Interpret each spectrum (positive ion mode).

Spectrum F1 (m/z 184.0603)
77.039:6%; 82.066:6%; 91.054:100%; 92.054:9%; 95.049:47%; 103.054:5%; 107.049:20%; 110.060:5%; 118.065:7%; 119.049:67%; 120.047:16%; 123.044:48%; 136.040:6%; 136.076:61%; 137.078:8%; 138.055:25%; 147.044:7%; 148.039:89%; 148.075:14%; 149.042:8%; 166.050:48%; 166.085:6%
Fragments: 166.050 C8H8NO3+, 148.039 C8H6NO2+, 123.044 C7H7O2+, 91.054 C7H7+. The ion is C8H10NO4+. Retention time: 0.3 min.

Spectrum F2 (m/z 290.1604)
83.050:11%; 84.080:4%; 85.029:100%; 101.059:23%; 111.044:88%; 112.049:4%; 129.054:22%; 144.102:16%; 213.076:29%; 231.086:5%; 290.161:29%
Main product ions: 111.044 C6H7O2+, 85.029 C4H5O2+. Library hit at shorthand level: CAR 6:1;O2 | C13H23NO6 | [M+H]+. The places of the oxygens and of any double bond are not determined. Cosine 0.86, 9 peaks. Retention time: 0.6 min.

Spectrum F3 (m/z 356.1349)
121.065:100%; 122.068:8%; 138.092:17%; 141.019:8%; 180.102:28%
Fragment formulas: 180.102 C10H14NO2+, 141.019 C6H5O4+, 138.092 C8H12NO+, 121.065 C8H9O+. C16H22NO8+; most likely C16H21NO8 as [M+H]+. No structure assigned. Likely class: Organooxygen compounds. Retention time: 0.9 min.
Chance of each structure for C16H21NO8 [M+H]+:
CC(=O)NCCc1ccc(OC2OC(C(=O)O)C(O)C(O)C2O)cc1 (in silico): 21%
other: 79%

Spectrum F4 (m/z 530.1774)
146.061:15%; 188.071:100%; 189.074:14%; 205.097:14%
Level 4: C24H22F3N7O4 | [M+H]+. Retention time: 1.0 min.

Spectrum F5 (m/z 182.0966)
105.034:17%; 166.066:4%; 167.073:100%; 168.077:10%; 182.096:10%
C13H12N+; most likely C13H11N as [M+H]+. No structure assigned. Retention time: 1.8 min.

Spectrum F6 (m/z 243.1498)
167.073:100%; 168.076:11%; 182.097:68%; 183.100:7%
The ion is C15H19N2O+. Retention time: 1.8 min.
Chance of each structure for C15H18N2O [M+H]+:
2-(1-phenyl-1-pyridin-2-ylethoxy)ethanamine, CC(OCCN)(c1ccccc1)c1ccccn1: 16%
C[N+](C)([O-])CC(c1ccccc1)c1ccccn1 (in silico): 3%
other: 81%

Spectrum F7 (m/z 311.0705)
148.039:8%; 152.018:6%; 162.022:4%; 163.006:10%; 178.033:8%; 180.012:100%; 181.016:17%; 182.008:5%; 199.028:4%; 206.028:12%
C13H15N2O5S+; most likely C13H14N2O5S as [M+H]+. No structure assigned. Retention time: 2.0 min.

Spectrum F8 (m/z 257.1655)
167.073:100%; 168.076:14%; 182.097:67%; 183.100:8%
C16H21N2O+; most likely C16H20N2O as [M+H]+. No structure assigned. Retention time: 2.1 min.
Chance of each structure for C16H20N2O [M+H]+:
N-methyl-2-(1-phenyl-1-pyridin-2-ylethoxy)ethanamine, CNCCOC(C)(c1ccccc1)c1ccccn1: 24%
other: 76%

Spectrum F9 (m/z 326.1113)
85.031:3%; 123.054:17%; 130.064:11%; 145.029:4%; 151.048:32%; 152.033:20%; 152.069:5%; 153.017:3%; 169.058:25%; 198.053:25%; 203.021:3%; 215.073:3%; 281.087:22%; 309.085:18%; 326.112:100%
C15H17N3NaO4+; most likely C15H17N3O4 as [M+Na]+. No structure assigned. Another ion of the same compound would help confirm this. Retention time: 2.6 min.

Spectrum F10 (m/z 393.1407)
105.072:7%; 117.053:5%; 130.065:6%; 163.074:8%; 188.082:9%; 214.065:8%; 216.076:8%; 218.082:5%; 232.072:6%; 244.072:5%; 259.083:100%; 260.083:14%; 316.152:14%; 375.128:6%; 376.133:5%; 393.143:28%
Fragments: 259.083 C12H11N4O3+, 216.076 C11H10N3O2+, 188.082 C10H10N3O+, 130.065 C9H8N+. C17H21N4O7+; most likely C17H20N4O7 as [M+H]+. No structure assigned. Likely class: Pteridines and derivatives. Retention time: 3.1 min.
Chance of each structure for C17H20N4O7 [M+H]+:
Cc1cc2nc3c(=O)[nH]c(=O)nc-3n(CC(O)C(O)C(O)CO)c2cc1CO: 17%
Riboflavol, Cc1cc2nc3c(=O)n(O)c(=O)nc-3n(CC(O)C(O)C(O)CO)c2cc1C: 10%
Cc1cc2c(nc3c(=O)[nH]c(=O)nc-3n2CC(O)C(O)C(O)CO)c(O)c1C (in silico): 6%
Cc1cc2nc3c(=O)[nH]c(=O)nc-3n(CC(O)C(O)C(O)CO)c2c(O)c1C (in silico): 4%
other: 63%

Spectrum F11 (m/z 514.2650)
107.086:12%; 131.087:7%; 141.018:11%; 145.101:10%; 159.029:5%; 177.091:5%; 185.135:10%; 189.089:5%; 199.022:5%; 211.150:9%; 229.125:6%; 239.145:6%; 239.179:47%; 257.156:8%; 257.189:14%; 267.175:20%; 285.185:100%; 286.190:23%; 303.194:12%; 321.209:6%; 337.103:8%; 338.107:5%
C25H40NO10+; most likely C25H36O10 as [M+NH4]+. No structure assigned. Retention time: 3.2 min.

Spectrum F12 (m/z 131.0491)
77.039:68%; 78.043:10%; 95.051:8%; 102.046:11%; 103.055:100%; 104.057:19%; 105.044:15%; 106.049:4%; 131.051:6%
Peaks explained: 103.055 C8H7+, 77.039 C6H5+. The ion is C9H7O+. Retention time: 3.3 min.

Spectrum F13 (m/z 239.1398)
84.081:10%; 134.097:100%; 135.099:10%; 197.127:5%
Fragment formulas: 134.097 C9H12N+, 84.081 C5H10N+. C12H19N2O3+; most likely C12H18N2O3 as [M+H]+. No structure assigned. Retention time: 3.5 min.
Chance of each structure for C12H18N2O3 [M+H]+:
CC(=O)NC(CCCCn1cccc1)C(=O)O (in silico): 21%
other: 79%

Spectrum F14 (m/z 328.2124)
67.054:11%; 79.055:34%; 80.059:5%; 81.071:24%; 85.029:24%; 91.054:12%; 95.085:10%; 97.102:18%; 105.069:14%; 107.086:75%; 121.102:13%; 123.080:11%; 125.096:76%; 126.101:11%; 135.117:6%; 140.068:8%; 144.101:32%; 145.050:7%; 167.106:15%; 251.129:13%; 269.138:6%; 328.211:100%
Fragment formulas: 125.096 C8H13O+, 107.086 C8H11+. The ion is C17H30NO5+. Retention time: 3.5 min.

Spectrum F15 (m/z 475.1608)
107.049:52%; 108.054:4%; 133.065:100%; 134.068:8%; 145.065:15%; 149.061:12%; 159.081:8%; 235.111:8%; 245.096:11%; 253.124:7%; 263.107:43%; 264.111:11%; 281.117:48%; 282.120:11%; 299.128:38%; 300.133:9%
Fragments: 281.117 C18H17O3+, 133.065 C9H9O+, 107.049 C7H7O+. C24H27O10+; most likely C24H26O10 as [M+H]+. No structure assigned. Retention time: 3.8 min.
Chance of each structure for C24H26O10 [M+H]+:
Enterolactone 3''-glucuronide, O=C1OCC(Cc2cccc(OC3OC(C(=O)O)C(O)C(O)C3O)c2)C1Cc1cccc(O)c1: 36%
Enterolactone 3'-glucuronide, O=C1OCC(Cc2cccc(O)c2)C1Cc1cccc(OC2OC(C(=O)O)C(O)C(O)C2O)c1: 32%
other: 32%

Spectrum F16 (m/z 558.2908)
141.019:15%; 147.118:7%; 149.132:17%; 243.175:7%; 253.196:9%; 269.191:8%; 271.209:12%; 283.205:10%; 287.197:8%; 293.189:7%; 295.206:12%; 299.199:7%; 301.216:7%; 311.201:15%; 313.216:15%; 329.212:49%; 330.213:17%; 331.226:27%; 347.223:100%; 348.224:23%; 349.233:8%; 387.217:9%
Fragments: 347.223 C21H31O4+, 329.212 C21H29O3+. C27H44NO11+; most likely C27H40O11 as [M+NH4]+. No structure assigned. Retention time: 4.0 min.
Chance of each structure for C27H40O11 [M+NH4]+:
CC12CCC(OC3OC(C(=O)O)C(O)C(O)C3O)CC1CCC1C2C(=O)CC2(C)C1CCC2(O)C(=O)CO: 19%
CC12CCC(O)CC1CCC1C2C(=O)CC2(C)C1CCC2(O)C(=O)COC1OC(C(=O)O)C(O)C(O)C1O: 19%
Tetrahydroaldosterone-3-glucuronide, CC12CCC(OC3OC(C(=O)O)C(O)C(O)C3O)CC1CCC1C2C2CC3(C(O)O2)C(C(=O)CO)CCC13: 3%
other: 59%

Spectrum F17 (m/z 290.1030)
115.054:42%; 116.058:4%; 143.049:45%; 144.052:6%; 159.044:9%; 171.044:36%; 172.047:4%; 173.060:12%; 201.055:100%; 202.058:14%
Peaks explained: 201.055 C12H9O3+, 143.049 C10H7O+. The ion is C15H16NO5+. Likely class: Carboxylic acids and derivatives. Retention time: 4.2 min.

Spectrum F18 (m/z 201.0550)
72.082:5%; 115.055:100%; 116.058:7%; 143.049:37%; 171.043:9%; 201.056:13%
Main product ions: 143.049 C10H7O+, 115.055 C9H7+. The ion is C12H9O3+. Retention time: 4.2 min.
Chance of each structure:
Piperic Acid, O=C(O)C=CC=Cc1ccc2c(c1)OCO2 as [M+H-H2O]+: 30%
4-(1,3-benzodioxol-5-ylmethylidene)cyclobut-2-en-1-one, O=C1C=CC1=Cc1ccc2c(c1)OCO2 as [M+H]+: 3%
other: 67%

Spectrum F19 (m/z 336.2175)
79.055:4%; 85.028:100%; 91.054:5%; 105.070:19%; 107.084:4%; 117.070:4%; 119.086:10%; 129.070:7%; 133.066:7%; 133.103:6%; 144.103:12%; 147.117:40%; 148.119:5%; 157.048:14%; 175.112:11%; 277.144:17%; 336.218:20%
Fragment formulas: 147.117 C11H15+, 105.070 C8H9+, 85.028 C4H5O2+. The ion is C19H30NO4+. Likely class: Fatty Acyls. Retention time: 4.3 min.

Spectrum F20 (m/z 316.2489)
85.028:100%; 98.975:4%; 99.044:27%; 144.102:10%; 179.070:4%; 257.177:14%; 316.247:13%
Fragment formulas: 144.102 C7H14NO2+, 99.044 C5H7O2+, 85.028 C4H5O2+. The ion is C17H34NO4+. Retention time: 4.8 min.

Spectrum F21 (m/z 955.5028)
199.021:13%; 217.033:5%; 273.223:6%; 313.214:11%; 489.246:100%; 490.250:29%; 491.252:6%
Fragment formulas: 489.246 C25H38NaO8+, 313.214 C19H30NaO2+, 199.021 C6H8NaO6+. The ion is C50H76NaO16+. Likely class: Steroids and steroid derivatives. Retention time: 4.9 min.

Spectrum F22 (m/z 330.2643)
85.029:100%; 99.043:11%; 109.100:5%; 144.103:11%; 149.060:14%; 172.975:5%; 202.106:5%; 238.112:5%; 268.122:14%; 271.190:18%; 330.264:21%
Main product ions: 271.190 C15H27O4+, 149.060 C9H9O2+, 99.043 C5H7O2+, 85.029 C4H5O2+. Level 3: CAR 11:0 | C18H35NO4 | [M+H]+. Retention time: 5.1 min.

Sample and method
Organism or sample type: Homo sapiens
MS platform: maXis
Run details: clinical group: pregnant; treatment: before probiotic supplement; method: C18 RP-UHPLC, positive, Bruker maXis Impact; material: urine
Study: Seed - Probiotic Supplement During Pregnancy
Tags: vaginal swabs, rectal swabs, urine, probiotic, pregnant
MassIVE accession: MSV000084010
